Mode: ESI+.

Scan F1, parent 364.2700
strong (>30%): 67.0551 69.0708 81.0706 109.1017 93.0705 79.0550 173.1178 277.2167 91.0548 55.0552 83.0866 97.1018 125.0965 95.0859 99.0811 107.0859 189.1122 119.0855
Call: C18H38NO6+; most likely C18H34O6 as [M+NH4]+. No structure assigned. Class: Fatty Acyls. RT 176 s.
Assigned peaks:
- 55.0552 = C4H7+
- 67.0551 = C5H7+
- 69.0708 = C5H9+
- 79.0550 = C6H7+
- 81.0706 = C6H9+
- 83.0866 = C6H11+
- 91.0548 = C7H7+
- 93.0705 = C7H9+
- 95.0859 = C7H11+
- 97.1018 = C7H13+
- 99.0811 = C6H11O+
- 107.0859 = C8H11+
- 109.1017 = C8H13+
- 119.0855 = C9H11+
- 125.0965 = C8H13O+
- 173.1178 = C9H17O3+
- 189.1122 = C9H17O4+

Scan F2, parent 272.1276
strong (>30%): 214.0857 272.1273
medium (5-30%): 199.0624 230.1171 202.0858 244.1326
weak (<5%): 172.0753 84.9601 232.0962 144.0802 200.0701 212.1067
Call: The ion is C16H18NO3+. RT 179 s.
Assigned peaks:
- 172.0753 = C11H10NO+
- 199.0624 = C12H9NO2+•
- 202.0858 = C12H12NO2+ (loss of C4H6O)
- 214.0857 = C13H12NO2+ (loss of C3H6O)
- 230.1171 = C14H16NO2+ (loss of C2H2O)
- 244.1326 = C15H18NO2+ (loss of CO)
- 272.1273 = precursor

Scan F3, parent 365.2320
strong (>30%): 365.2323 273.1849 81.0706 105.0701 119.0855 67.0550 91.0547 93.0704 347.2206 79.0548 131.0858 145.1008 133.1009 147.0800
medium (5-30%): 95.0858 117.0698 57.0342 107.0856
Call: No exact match. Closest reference: 4-acetyloxy-8-(3-oxo-2-pent-2-enylcyclopenten-1-yl)octanoic acid, CCC=CCC1=C(CCCCC(CCC(=O)O)OC(C)=O)CCC1=O ([M+H]+ 351.2166), shifted by +14.0157 (+CH2). That gives C21H32O5 ([M+H]+). The link is tentative. RT 183 s.
Assigned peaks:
- 57.0342 = C3H5O+
- 67.0550 = C5H7+
- 79.0548 = C6H7+
- 81.0706 = C6H9+
- 91.0547 = C7H7+
- 93.0704 = C7H9+
- 95.0858 = C7H11+
- 105.0701 = C8H9+
- 107.0856 = C8H11+
- 117.0698 = C9H9+
- 119.0855 = C9H11+
- 131.0858 = C10H11+
- 133.1009 = C10H13+
- 145.1008 = C11H13+
- 147.0800 = C10H11O+
- 365.2323 = precursor

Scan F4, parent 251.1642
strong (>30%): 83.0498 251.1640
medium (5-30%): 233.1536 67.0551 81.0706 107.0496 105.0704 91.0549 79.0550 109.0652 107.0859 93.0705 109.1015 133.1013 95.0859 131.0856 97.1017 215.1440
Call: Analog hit: FA 18:4;O | [M+H]+ | delta -42.0470 | -C3H6. Ion C15H23O3+, neutral C15H22O3. Treat the relationship as a lead only. RT 190 s.
Assigned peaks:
- 67.0551 = C5H7+
- 79.0550 = C6H7+
- 81.0706 = C6H9+
- 83.0498 = C5H7O+
- 91.0549 = C7H7+
- 93.0705 = C7H9+
- 95.0859 = C7H11+
- 97.1017 = C7H13+
- 105.0704 = C8H9+
- 107.0496 = C7H7O+
- 107.0859 = C8H11+
- 109.0652 = C7H9O+
- 109.1015 = C8H13+
- 131.0856 = C10H11+
- 133.1013 = C10H13+
- 215.1440 = C15H19O+ (loss of 2 H2O)
- 233.1536 = C15H21O2+ (loss of H2O)
- 251.1640 = precursor

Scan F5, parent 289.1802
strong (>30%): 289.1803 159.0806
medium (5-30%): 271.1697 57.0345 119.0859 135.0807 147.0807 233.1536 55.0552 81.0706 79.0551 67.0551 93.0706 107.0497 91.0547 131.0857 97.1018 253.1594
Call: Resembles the [M+H-H2O]+ spectrum of FA 18:4;O (m/z 275.2006); the precursor differs by +O -H2. That gives C18H25O3+. The scaffold is a hypothesis. RT 201 s.
Assigned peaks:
- 55.0552 = C4H7+
- 57.0345 = C3H5O+
- 67.0551 = C5H7+
- 79.0551 = C6H7+
- 81.0706 = C6H9+
- 91.0547 = C7H7+
- 93.0706 = C7H9+
- 97.1018 = C7H13+
- 107.0497 = C7H7O+
- 119.0859 = C9H11+
- 131.0857 = C10H11+
- 135.0807 = C9H11O+
- 147.0807 = C10H11O+
- 159.0806 = C11H11O+
- 233.1536 = C15H21O2+ (loss of C3H4O)
- 271.1697 = C18H23O2+ (loss of H2O)
- 289.1803 = precursor

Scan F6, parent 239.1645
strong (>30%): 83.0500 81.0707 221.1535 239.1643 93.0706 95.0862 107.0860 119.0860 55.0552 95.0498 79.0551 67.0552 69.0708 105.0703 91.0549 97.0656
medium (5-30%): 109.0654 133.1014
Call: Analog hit: FA 18:4;O | [M+H]+ | delta -54.0470 | -C4H6. Likely C14H22O3, observed as [M+H]+. The scaffold is a hypothesis. RT 203 s.
Assigned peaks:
- 55.0552 = C4H7+
- 67.0552 = C5H7+
- 69.0708 = C5H9+
- 79.0551 = C6H7+
- 81.0707 = C6H9+
- 83.0500 = C5H7O+
- 91.0549 = C7H7+
- 93.0706 = C7H9+
- 95.0498 = C6H7O+
- 95.0862 = C7H11+
- 97.0656 = C6H9O+
- 105.0703 = C8H9+
- 107.0860 = C8H11+
- 109.0654 = C7H9O+
- 119.0860 = C9H11+
- 133.1014 = C10H13+
- 221.1535 = C14H21O2+ (loss of H2O)
- 239.1643 = precursor

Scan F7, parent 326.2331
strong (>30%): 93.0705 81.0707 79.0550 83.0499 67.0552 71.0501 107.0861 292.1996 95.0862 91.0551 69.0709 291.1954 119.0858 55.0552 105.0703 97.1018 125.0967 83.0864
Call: C18H32NO4+; most likely C18H28O4 as [M+NH4]+. No structure assigned. RT 203 s.
Assigned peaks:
- 55.0552 = C4H7+
- 67.0552 = C5H7+
- 69.0709 = C5H9+
- 71.0501 = C4H7O+
- 79.0550 = C6H7+
- 81.0707 = C6H9+
- 83.0499 = C5H7O+
- 83.0864 = C6H11+
- 91.0551 = C7H7+
- 93.0705 = C7H9+
- 95.0862 = C7H11+
- 97.1018 = C7H13+
- 105.0703 = C8H9+
- 107.0861 = C8H11+
- 119.0858 = C9H11+
- 125.0967 = C8H13O+
- 291.1954 = C18H27O3+ (loss of H2O + NH3)

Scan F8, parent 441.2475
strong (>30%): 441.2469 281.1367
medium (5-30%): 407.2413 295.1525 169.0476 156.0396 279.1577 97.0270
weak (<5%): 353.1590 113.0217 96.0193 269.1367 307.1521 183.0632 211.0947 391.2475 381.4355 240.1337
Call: C21H38NaO8+; most likely C21H38O8 as [M+Na]+. No structure assigned. RT 204 s.
Assigned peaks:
- 97.0270 = C3H6NaO2+
- 113.0217 = C3H6NaO3+
- 169.0476 = C6H10NaO4+
- 183.0632 = C7H12NaO4+
- 269.1367 = C12H22NaO5+
- 279.1577 = C14H24NaO4+
- 281.1367 = C13H22NaO5+
- 295.1525 = C14H24NaO5+
- 307.1521 = C15H24NaO5+
- 353.1590 = C16H26NaO7+ (loss of C5H12O)
- 441.2469 = precursor

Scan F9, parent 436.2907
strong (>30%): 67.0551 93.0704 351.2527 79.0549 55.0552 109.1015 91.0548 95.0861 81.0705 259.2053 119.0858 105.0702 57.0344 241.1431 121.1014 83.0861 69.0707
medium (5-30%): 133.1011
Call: C21H42NO8+; most likely C21H38O8 as [M+NH4]+. No structure assigned. Another ion of the same compound would help confirm this. RT 206 s.
Assigned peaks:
- 55.0552 = C4H7+
- 57.0344 = C3H5O+
- 67.0551 = C5H7+
- 69.0707 = C5H9+
- 79.0549 = C6H7+
- 81.0705 = C6H9+
- 83.0861 = C6H11+
- 91.0548 = C7H7+
- 93.0704 = C7H9+
- 95.0861 = C7H11+
- 105.0702 = C8H9+
- 109.1015 = C8H13+
- 119.0858 = C9H11+
- 121.1014 = C9H13+
- 133.1011 = C10H13+
- 259.2053 = C18H27O+

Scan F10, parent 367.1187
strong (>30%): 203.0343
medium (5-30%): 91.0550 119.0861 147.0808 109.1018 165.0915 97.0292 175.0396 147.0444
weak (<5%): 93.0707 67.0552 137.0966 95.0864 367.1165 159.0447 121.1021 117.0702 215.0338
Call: The ion is C21H19O6+. RT 209 s.
Assigned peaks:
- 91.0550 = C7H7+
- 97.0292 = C5H5O2+
- 119.0861 = C9H11+
- 147.0444 = C9H7O2+
- 147.0808 = C10H11O+
- 165.0915 = C10H13O2+
- 175.0396 = C10H7O3+
- 203.0343 = C11H7O4+
- 367.1165 = precursor

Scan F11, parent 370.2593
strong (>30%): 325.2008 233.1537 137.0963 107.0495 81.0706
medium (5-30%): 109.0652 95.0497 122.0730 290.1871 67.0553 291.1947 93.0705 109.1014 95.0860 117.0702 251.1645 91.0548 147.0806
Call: The ion is C20H36NO5+. RT 212 s.
Assigned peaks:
- 67.0553 = C5H7+
- 81.0706 = C6H9+
- 91.0548 = C7H7+
- 93.0705 = C7H9+
- 95.0497 = C6H7O+
- 95.0860 = C7H11+
- 107.0495 = C7H7O+
- 109.0652 = C7H9O+
- 109.1014 = C8H13+
- 117.0702 = C9H9+
- 122.0730 = C8H10O+•
- 137.0963 = C9H13O+
- 147.0806 = C10H11O+
- 251.1645 = C15H23O3+
- 290.1871 = C18H26O3+•
- 291.1947 = C18H27O3+ (loss of C2H9NO2)
- 325.2008 = C18H29O5+ (loss of C2H7N)

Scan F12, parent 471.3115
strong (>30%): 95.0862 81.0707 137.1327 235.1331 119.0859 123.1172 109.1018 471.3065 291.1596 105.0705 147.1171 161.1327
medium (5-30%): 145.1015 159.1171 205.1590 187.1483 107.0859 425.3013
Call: The ion is C29H43O5+. RT 242 s.
Assigned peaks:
- 81.0707 = C6H9+
- 95.0862 = C7H11+
- 105.0705 = C8H9+
- 107.0859 = C8H11+
- 109.1018 = C8H13+
- 119.0859 = C9H11+
- 123.1172 = C9H15+
- 137.1327 = C10H17+
- 145.1015 = C11H13+
- 147.1171 = C11H15+
- 159.1171 = C12H15+
- 161.1327 = C12H17+
- 187.1483 = C14H19+
- 205.1590 = C14H21O+
- 235.1331 = C14H19O3+
- 291.1596 = C17H23O4+
- 471.3065 = precursor

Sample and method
Species: Plumeria rubra
Acquired on: Q Exactive
Method: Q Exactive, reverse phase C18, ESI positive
Extract: ethyl acetate (100%)
Material: leaves
Dataset: sdiv ecometabolomics toydataset
